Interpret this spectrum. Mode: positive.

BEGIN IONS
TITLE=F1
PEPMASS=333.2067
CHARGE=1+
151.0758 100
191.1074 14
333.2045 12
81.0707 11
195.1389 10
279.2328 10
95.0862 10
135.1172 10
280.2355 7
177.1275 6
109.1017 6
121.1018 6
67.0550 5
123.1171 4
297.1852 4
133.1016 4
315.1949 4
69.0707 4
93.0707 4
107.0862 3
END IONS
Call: Composition C20H29O4+; not identified further. Confidence 1.00. RT 15.6 min.
Annotated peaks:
  67.0550 C5H7+
  81.0707 C6H9+
  95.0862 C7H11+
  109.1017 C8H13+
  121.1018 C9H13+
  123.1171 C9H15+
  135.1172 C10H15+ (C10H14O4 lost)
  151.0758 C9H11O2+ (C11H18O2 lost)
  177.1275 C12H17O+ (C8H12O3 lost)
  191.1074 C12H15O2+ (C8H14O2 lost)
  195.1389 C12H19O2+ (C8H10O2 lost)
  297.1852 C20H25O2+ (2 H2O lost)
  333.2045 C20H29O4+ precursor

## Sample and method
Species: Mus musculus
MS platform: Q-Exactive
Study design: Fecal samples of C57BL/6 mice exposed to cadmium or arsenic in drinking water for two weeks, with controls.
Time: 2 weeks exposure
Method: nanoLC Q-Exactive positive DDA
Medium: drinking water
Material: feces
Strain: C57BL/6
Study: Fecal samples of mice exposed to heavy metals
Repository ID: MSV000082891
